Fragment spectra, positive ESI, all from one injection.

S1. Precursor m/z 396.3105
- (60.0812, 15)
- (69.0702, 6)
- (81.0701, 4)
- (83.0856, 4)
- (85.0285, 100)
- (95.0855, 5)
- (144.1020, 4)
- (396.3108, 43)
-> Composition C23H42NO4+; not identified further. Class: Fatty Acyls. (p = 1.00). It comes off at 354 s.
Assigned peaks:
- m/z 60.0812 C3H10N+
- m/z 69.0702 C5H9+
- m/z 81.0701 C6H9+
- m/z 83.0856 C6H11+
- m/z 85.0285 C4H5O2+
- m/z 95.0855 C7H11+
- m/z 144.1020 C7H14NO2+
- m/z 396.3108 C23H42NO4+ (precursor)

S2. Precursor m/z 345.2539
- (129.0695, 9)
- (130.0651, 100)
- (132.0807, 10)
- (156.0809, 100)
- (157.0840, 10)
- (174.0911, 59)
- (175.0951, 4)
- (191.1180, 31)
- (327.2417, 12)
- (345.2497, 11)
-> C21H33N2O2+; most likely C21H32N2O2 as [M+H]+. No structure assigned. Class: Indoles and derivatives. (p = 0.98). It comes off at 354 s.
Candidates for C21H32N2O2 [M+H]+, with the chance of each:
- CCCCCCCCCC(=O)NC(CO)Cc1c[nH]c2ccccc12 (in silico), p=21%
- other, p=79%
Assigned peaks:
- m/z 129.0695 C10H9+
- m/z 130.0651 C9H8N+
- m/z 132.0807 C9H10N+
- m/z 156.0809 C11H10N+
- m/z 174.0911 C11H12NO+
- m/z 191.1180 C11H15N2O+
- m/z 327.2417 C21H31N2O+
- m/z 345.2497 C21H33N2O2+ (precursor)

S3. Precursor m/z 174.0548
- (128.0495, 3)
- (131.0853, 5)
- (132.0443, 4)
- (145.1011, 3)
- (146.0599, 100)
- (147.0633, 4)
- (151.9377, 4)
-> Composition C10H8NO2+; not identified further. (p = 1.00). It comes off at 355 s.
Candidates, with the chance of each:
- (2-oxo-2,3-dihydro-1H-indol-3-yl)acetic acid, O=C(O)CC1C(O)=Nc2ccccc21 as [M+H-H2O]+, p=26%
- N-Phenylmaleimide, O=C1C=CC(=O)N1c1ccccc1 as [M+H]+, p=4%
- other, p=70%
Assigned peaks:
- m/z 132.0443 C8H6NO+
- m/z 146.0599 C9H8NO+

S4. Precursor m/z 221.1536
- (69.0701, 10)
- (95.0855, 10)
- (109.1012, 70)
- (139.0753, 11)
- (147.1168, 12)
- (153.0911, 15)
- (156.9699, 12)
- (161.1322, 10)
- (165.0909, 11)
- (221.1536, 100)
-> Composition C14H21O2+; not identified further. (p = 0.99). It comes off at 357 s.
Assigned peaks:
- m/z 69.0701 C5H9+
- m/z 95.0855 C7H11+
- m/z 109.1012 C8H13+
- m/z 139.0753 C8H11O2+
- m/z 147.1168 C11H15+
- m/z 153.0911 C9H13O2+
- m/z 161.1322 C12H17+
- m/z 165.0909 C10H13O2+
- m/z 221.1536 C14H21O2+ (precursor)

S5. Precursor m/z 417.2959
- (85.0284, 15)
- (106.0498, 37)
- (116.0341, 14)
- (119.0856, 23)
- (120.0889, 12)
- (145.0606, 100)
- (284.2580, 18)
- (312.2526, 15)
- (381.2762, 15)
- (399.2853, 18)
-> C21H41N2O6+; most likely C21H40N2O6 as [M+H]+. No structure assigned. Class: Carboxylic acids and derivatives. (p = 0.96). It comes off at 360 s.
Candidates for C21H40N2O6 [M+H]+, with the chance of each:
- CCCCCCCCCCCCCC(O)CC(=O)NCC(=O)NC(CO)C(=O)O (in silico), p=15%
- CC(C)CCCCCCCCCCC(O)CC(=O)NCC(=O)NC(CO)C(=O)O (in silico), p=6%
- other, p=79%
Assigned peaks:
- m/z 85.0284 C4H5O2+
- m/z 106.0498 C3H8NO3+
- m/z 116.0341 C4H6NO3+
- m/z 119.0856 C9H11+
- m/z 145.0606 C5H9N2O3+
- m/z 284.2580 C17H34NO2+
- m/z 312.2526 C18H34NO3+
- m/z 399.2853 C21H39N2O5+

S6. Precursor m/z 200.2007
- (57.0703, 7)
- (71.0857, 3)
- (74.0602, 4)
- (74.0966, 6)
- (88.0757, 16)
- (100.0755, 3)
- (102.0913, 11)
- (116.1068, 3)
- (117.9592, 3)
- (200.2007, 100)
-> C12H26NO+; most likely C12H25NO as [M+H]+. No structure assigned. Class: Fatty Acyls. (p = 0.99). It comes off at 360 s.
Candidates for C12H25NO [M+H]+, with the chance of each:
- Dodecanamide, CCCCCCCCCCCC(N)=O, p=38%
- N,N-Dimethyldecanamide, CCCCCCCCCC(=O)N(C)C, p=6%
- other, p=56%
Assigned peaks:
- m/z 57.0703 C4H9+
- m/z 71.0857 C5H11+
- m/z 74.0602 C3H8NO+
- m/z 74.0966 C4H12N+
- m/z 88.0757 C4H10NO+
- m/z 100.0755 C5H10NO+
- m/z 102.0913 C5H12NO+
- m/z 116.1068 C6H14NO+
- m/z 200.2007 C12H26NO+ (precursor)

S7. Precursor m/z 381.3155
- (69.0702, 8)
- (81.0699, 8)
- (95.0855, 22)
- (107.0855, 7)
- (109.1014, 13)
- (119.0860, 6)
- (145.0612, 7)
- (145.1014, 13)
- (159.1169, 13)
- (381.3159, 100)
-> Composition C27H41O+; not identified further. Class: Steroids and steroid derivatives. (p = 1.00). It comes off at 365 s.
Assigned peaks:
- m/z 69.0702 C5H9+
- m/z 81.0699 C6H9+
- m/z 95.0855 C7H11+
- m/z 107.0855 C8H11+
- m/z 109.1014 C8H13+
- m/z 119.0860 C9H11+
- m/z 145.1014 C11H13+
- m/z 159.1169 C12H15+
- m/z 381.3159 C27H41O+ (precursor)

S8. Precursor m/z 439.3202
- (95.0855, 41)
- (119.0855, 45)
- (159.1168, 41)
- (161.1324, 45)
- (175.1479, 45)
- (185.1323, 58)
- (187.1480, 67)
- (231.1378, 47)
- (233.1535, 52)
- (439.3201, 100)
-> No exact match. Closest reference: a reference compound, CC(=CCCC(C)C1CCC2(C)C3=CCC4C(C)(C)C(=O)CCC4(C)C3CCC12C)C(=O)O ([M+H]+ 455.3520), shifted by -16.0313 (-CH4). Formula C29H42O3, [M+H]+. The formula is firmer than the structure. It comes off at 367 s.
Assigned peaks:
- m/z 95.0855 C7H11+
- m/z 119.0855 C9H11+
- m/z 159.1168 C12H15+
- m/z 161.1324 C12H17+
- m/z 175.1479 C13H19+
- m/z 185.1323 C14H17+
- m/z 187.1480 C14H19+
- m/z 231.1378 C15H19O2+
- m/z 233.1535 C15H21O2+
- m/z 439.3201 C29H43O3+ (precursor)

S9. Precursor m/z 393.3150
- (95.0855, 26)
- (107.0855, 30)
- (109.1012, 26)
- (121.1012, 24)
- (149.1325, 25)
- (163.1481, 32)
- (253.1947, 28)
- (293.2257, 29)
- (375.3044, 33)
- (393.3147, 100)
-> Composition C28H41O+; not identified further. (p = 0.90). It comes off at 367 s.
Assigned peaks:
- m/z 95.0855 C7H11+
- m/z 107.0855 C8H11+
- m/z 109.1012 C8H13+
- m/z 121.1012 C9H13+
- m/z 149.1325 C11H17+
- m/z 163.1481 C12H19+
- m/z 253.1947 C19H25+
- m/z 293.2257 C22H29+
- m/z 375.3044 C28H39+
- m/z 393.3147 C28H41O+ (precursor)

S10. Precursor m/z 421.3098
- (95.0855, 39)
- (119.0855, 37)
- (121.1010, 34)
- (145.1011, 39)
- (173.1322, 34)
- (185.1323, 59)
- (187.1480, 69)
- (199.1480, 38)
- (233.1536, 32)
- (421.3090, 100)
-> Composition C29H41O2+; not identified further. (p = 0.99). It comes off at 368 s.
Assigned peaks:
- m/z 95.0855 C7H11+
- m/z 119.0855 C9H11+
- m/z 121.1010 C9H13+
- m/z 145.1011 C11H13+
- m/z 173.1322 C13H17+
- m/z 185.1323 C14H17+
- m/z 187.1480 C14H19+
- m/z 199.1480 C15H19+
- m/z 233.1536 C15H21O2+
- m/z 421.3090 C29H41O2+ (precursor)

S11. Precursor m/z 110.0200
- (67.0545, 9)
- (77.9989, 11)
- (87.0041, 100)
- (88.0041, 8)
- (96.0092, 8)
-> No confident match or formula. It comes off at 368 s.

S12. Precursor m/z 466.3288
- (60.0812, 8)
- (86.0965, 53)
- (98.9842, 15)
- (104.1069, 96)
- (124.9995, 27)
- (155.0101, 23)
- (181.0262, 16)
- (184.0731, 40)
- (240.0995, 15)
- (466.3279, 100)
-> Lipid LPC O-15:1 (C23H48NO6P, [M+H]+); chains and positions are not fixed. (p = 0.97). It comes off at 369 s.
Assigned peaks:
- m/z 60.0812 C3H10N+
- m/z 86.0965 C5H12N+
- m/z 98.9842 H4O4P+
- m/z 104.1069 C5H14NO+
- m/z 124.9995 C2H6O4P+
- m/z 155.0101 C3H8O5P+
- m/z 181.0262 C5H10O5P+
- m/z 184.0731 C5H15NO4P+
- m/z 240.0995 C8H19NO5P+
- m/z 466.3279 C23H49NO6P+ (precursor)

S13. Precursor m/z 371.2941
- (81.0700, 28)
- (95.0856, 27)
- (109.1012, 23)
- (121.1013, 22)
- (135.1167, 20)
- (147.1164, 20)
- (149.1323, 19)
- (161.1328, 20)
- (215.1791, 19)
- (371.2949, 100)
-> Composition C25H39O2+; not identified further. Class: Steroids and steroid derivatives. (p = 1.00). It comes off at 369 s.
Assigned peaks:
- m/z 81.0700 C6H9+
- m/z 95.0856 C7H11+
- m/z 109.1012 C8H13+
- m/z 121.1013 C9H13+
- m/z 135.1167 C10H15+
- m/z 147.1164 C11H15+
- m/z 149.1323 C11H17+
- m/z 161.1328 C12H17+
- m/z 215.1791 C16H23+
- m/z 371.2949 C25H39O2+ (precursor)

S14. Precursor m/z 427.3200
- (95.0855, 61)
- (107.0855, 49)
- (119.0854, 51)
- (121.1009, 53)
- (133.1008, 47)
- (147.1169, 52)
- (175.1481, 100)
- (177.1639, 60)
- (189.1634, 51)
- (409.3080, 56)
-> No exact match. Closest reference: Asiatic Acid, CC1CCC2(C(=O)O)CCC3(C)C(=CCC4C5(C)CC(O)C(O)C(C)(CO)C5CCC43C)C2C1C ([M+H-H2O]+ 471.3469), shifted by -44.0262 (-C2H4O). That gives C28H43O3+. The link is tentative. It comes off at 370 s.
Assigned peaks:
- m/z 95.0855 C7H11+
- m/z 107.0855 C8H11+
- m/z 119.0854 C9H11+
- m/z 121.1009 C9H13+
- m/z 133.1008 C10H13+
- m/z 147.1169 C11H15+
- m/z 175.1481 C13H19+
- m/z 177.1639 C13H21+
- m/z 189.1634 C14H21+

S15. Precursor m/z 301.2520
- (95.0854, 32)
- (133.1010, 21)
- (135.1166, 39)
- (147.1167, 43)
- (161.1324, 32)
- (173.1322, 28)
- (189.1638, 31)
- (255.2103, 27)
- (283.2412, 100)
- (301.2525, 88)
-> Composition C21H33O+; not identified further. Class: Steroids and steroid derivatives. (p = 1.00). It comes off at 371 s.
Assigned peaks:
- m/z 95.0854 C7H11+
- m/z 133.1010 C10H13+
- m/z 135.1166 C10H15+
- m/z 147.1167 C11H15+
- m/z 161.1324 C12H17+
- m/z 173.1322 C13H17+
- m/z 189.1638 C14H21+
- m/z 255.2103 C19H27+
- m/z 283.2412 C21H31+
- m/z 301.2525 C21H33O+ (precursor)

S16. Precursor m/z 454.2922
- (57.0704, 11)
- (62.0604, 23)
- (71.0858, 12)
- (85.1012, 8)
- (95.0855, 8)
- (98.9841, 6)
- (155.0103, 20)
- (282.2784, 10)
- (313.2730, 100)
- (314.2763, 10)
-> [M+H]+ of LPE 16:0, C21H44NO7P (rule-based lipid annotation). It comes off at 372 s.
Assigned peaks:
- m/z 57.0704 C4H9+
- m/z 62.0604 C2H8NO+
- m/z 71.0858 C5H11+
- m/z 85.1012 C6H13+
- m/z 95.0855 C7H11+
- m/z 98.9841 H4O4P+
- m/z 155.0103 C3H8O5P+
- m/z 282.2784 C18H36NO+
- m/z 313.2730 C19H37O3+

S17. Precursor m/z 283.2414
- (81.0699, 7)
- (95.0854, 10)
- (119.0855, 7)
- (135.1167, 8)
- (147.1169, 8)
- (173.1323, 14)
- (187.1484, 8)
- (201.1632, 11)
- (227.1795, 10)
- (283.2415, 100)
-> Composition C21H31+; not identified further. (p = 0.95). It comes off at 372 s.
Candidates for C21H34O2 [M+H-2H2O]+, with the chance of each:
- C=CC1CCC2C3C(O)CC4CC(O)CCC4(C)C3CCC12C, p=16%
- C=CC1CCC2C3CCC4CC(O)CCC4(C)C3CC(O)C12C, p=9%
- other, p=75%
Assigned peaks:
- m/z 81.0699 C6H9+
- m/z 95.0854 C7H11+
- m/z 119.0855 C9H11+
- m/z 135.1167 C10H15+
- m/z 147.1169 C11H15+
- m/z 173.1323 C13H17+
- m/z 187.1484 C14H19+
- m/z 201.1632 C15H21+
- m/z 227.1795 C17H23+
- m/z 283.2415 C21H31+ (precursor)

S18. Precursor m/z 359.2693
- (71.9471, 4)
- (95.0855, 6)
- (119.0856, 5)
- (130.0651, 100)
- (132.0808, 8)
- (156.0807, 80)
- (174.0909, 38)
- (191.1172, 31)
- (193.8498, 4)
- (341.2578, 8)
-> C22H35N2O2+; most likely C22H34N2O2 as [M+H]+. No structure assigned. Class: Indoles and derivatives. (p = 0.98). It comes off at 372 s.
Candidates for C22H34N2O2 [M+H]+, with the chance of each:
- CCCCCCCCCCC(=O)NC(CO)Cc1c[nH]c2ccccc12 (in silico), p=21%
- other, p=79%
Assigned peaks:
- m/z 95.0855 C7H11+
- m/z 119.0856 C9H11+
- m/z 130.0651 C9H8N+
- m/z 132.0808 C9H10N+
- m/z 156.0807 C11H10N+
- m/z 174.0909 C11H12NO+
- m/z 191.1172 C11H15N2O+
- m/z 341.2578 C22H33N2O+

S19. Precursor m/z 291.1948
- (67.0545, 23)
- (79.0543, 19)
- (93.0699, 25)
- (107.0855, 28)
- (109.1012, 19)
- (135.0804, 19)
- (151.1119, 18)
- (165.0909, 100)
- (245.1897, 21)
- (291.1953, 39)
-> Composition C18H27O3+; not identified further. (p = 1.00). It comes off at 374 s.
Assigned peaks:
- m/z 67.0545 C5H7+
- m/z 79.0543 C6H7+
- m/z 93.0699 C7H9+
- m/z 107.0855 C8H11+
- m/z 109.1012 C8H13+
- m/z 135.0804 C9H11O+
- m/z 151.1119 C10H15O+
- m/z 165.0909 C10H13O2+
- m/z 245.1897 C17H25O+
- m/z 291.1953 C18H27O3+ (precursor)

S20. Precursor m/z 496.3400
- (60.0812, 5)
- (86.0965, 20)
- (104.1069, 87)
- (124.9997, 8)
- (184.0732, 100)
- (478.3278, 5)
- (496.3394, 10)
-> Level 3: LPC 16:0 | C24H50NO7P | [M+H]+. It comes off at 375 s.
Assigned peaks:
- m/z 60.0812 C3H10N+
- m/z 86.0965 C5H12N+
- m/z 104.1069 C5H14NO+
- m/z 124.9997 C2H6O4P+
- m/z 184.0732 C5H15NO4P+
- m/z 478.3278 C24H49NO6P+
- m/z 496.3394 C24H51NO7P+ (precursor)

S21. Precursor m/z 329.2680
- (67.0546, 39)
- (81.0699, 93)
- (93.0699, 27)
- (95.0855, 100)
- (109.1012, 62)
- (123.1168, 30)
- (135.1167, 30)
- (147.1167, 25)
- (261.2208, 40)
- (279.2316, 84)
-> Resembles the [M+H]+ spectrum of 8-hydroxy-8-(3-octyloxiran-2-yl)octanoic acid (CCCCCCCCC1OC1C(O)CCCCCCC(=O)O, m/z 315.2530); the precursor differs by +CH2. So [M+H]+ of C19H36O4. The formula is firmer than the structure. It comes off at 375 s.
Assigned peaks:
- m/z 81.0699 C6H9+
- m/z 93.0699 C7H9+
- m/z 95.0855 C7H11+
- m/z 109.1012 C8H13+
- m/z 123.1168 C9H15+
- m/z 135.1167 C10H15+
- m/z 147.1167 C11H15+
- m/z 261.2208 C18H29O+
- m/z 279.2316 C18H31O2+

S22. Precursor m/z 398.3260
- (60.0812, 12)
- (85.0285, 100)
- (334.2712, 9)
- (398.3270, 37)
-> Fragments are those of a acylcarnitine. Mass fits CAR 16:1, C23H43NO4, as [M+H]+. It comes off at 376 s.
Assigned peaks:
- m/z 60.0812 C3H10N+
- m/z 85.0285 C4H5O2+
- m/z 398.3270 C23H44NO4+ (precursor)

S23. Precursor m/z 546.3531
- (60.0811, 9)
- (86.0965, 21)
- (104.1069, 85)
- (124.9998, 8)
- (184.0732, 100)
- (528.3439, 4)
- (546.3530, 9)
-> Fragments are those of a lysophosphatidylcholine. Mass fits LPC 20:3, C28H52NO7P, as [M+H]+. It comes off at 378 s.
Assigned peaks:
- m/z 60.0811 C3H10N+
- m/z 86.0965 C5H12N+
- m/z 104.1069 C5H14NO+
- m/z 124.9998 C2H6O4P+
- m/z 184.0732 C5H15NO4P+
- m/z 546.3530 C28H53NO7P+ (precursor)

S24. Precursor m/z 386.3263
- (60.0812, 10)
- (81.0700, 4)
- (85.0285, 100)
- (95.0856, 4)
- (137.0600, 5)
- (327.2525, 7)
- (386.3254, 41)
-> Lipid: CAR 15:0 (C22H43NO4, [M+H]+). It comes off at 378 s.
Assigned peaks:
- m/z 60.0812 C3H10N+
- m/z 81.0700 C6H9+
- m/z 85.0285 C4H5O2+
- m/z 95.0856 C7H11+
- m/z 137.0600 C8H9O2+
- m/z 327.2525 C19H35O4+
- m/z 386.3254 C22H44NO4+ (precursor)

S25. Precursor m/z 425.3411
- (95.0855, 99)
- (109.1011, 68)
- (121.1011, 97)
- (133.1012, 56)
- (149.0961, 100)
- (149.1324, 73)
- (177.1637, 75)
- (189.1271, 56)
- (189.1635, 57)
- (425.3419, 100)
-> Composition C29H45O2+; not identified further. (p = 1.00). It comes off at 381 s.
Assigned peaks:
- m/z 95.0855 C7H11+
- m/z 109.1011 C8H13+
- m/z 121.1011 C9H13+
- m/z 133.1012 C10H13+
- m/z 149.0961 C10H13O+
- m/z 149.1324 C11H17+
- m/z 177.1637 C13H21+
- m/z 189.1271 C13H17O+
- m/z 189.1635 C14H21+
- m/z 425.3419 C29H45O2+ (precursor)

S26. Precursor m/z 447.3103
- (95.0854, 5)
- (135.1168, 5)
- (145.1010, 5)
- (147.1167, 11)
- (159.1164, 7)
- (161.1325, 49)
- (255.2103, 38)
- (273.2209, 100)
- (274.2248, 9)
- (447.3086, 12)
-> C27H43O5+; most likely C27H42O5 as [M+H]+. No structure assigned. (p = 0.91). It comes off at 381 s.
Candidates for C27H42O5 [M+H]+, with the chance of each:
- CC1COC2(OC3CC4C5CCC6CC(O)CCC6(C)C5CCC4(C)C3C2C)C(O)C1=O, p=21%
- CC1C2C(CC3C4CCC5CC(O)CCC5(C)C4CCC32C)OC12CCC(C(=O)O)CO2 (in silico), p=9%
- other, p=70%
Assigned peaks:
- m/z 95.0854 C7H11+
- m/z 135.1168 C10H15+
- m/z 145.1010 C11H13+
- m/z 147.1167 C11H15+
- m/z 159.1164 C12H15+
- m/z 161.1325 C12H17+
- m/z 255.2103 C19H27+
- m/z 273.2209 C19H29O+
- m/z 447.3086 C27H43O5+ (precursor)

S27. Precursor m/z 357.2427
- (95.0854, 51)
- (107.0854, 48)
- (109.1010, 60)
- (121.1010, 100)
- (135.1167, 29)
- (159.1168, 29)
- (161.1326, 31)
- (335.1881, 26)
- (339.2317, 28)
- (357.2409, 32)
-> Composition C23H33O3+; not identified further. (p = 0.99). It comes off at 382 s.
Assigned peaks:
- m/z 95.0854 C7H11+
- m/z 107.0854 C8H11+
- m/z 109.1010 C8H13+
- m/z 121.1010 C9H13+
- m/z 135.1167 C10H15+
- m/z 159.1168 C12H15+
- m/z 161.1326 C12H17+
- m/z 339.2317 C23H31O2+
- m/z 357.2409 C23H33O3+ (precursor)

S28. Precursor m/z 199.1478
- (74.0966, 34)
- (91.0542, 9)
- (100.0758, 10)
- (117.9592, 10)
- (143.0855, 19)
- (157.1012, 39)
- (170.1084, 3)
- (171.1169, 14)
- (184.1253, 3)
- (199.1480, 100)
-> Composition C15H19+; not identified further. May be an in-source fragment. (p = 1.00). It comes off at 383 s.
Assigned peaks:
- m/z 91.0542 C7H7+
- m/z 143.0855 C11H11+
- m/z 157.1012 C12H13+
- m/z 171.1169 C13H15+
- m/z 199.1480 C15H19+ (precursor)

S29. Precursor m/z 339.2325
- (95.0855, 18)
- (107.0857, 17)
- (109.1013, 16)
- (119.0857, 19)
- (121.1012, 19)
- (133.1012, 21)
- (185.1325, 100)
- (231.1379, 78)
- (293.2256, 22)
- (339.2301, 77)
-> Tentative composition C23H31O2+. This ion alone may not settle the call. (p = 0.80) Possibly an in-source product of S27. It comes off at 384 s.
Assigned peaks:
- m/z 95.0855 C7H11+
- m/z 107.0857 C8H11+
- m/z 109.1013 C8H13+
- m/z 119.0857 C9H11+
- m/z 121.1012 C9H13+
- m/z 133.1012 C10H13+
- m/z 185.1325 C14H17+
- m/z 231.1379 C15H19O2+
- m/z 293.2256 C22H29+
- m/z 339.2301 C23H31O2+ (precursor)

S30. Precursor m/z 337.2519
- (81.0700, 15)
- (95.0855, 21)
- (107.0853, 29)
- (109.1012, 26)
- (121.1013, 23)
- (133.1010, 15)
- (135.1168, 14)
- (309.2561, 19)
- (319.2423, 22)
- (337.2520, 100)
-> Composition C24H33O+; not identified further. (p = 0.99). It comes off at 384 s.
Assigned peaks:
- m/z 81.0700 C6H9+
- m/z 95.0855 C7H11+
- m/z 107.0853 C8H11+
- m/z 109.1012 C8H13+
- m/z 121.1013 C9H13+
- m/z 133.1010 C10H13+
- m/z 135.1168 C10H15+
- m/z 319.2423 C24H31+
- m/z 337.2520 C24H33O+ (precursor)

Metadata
Organism or sample type: Mus musculus
MS platform: Q Exactive
Time: surgery
Treatment: BBS (control)
Extract: methanol-water (1:1)
Strain: C57BL/6N
Method: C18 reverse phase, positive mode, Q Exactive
Sleep: ad libitum
Latitude and longitude as deposited: 42.06 N, 87.67 W
Material: stool
Project: ONR Primary - Stool
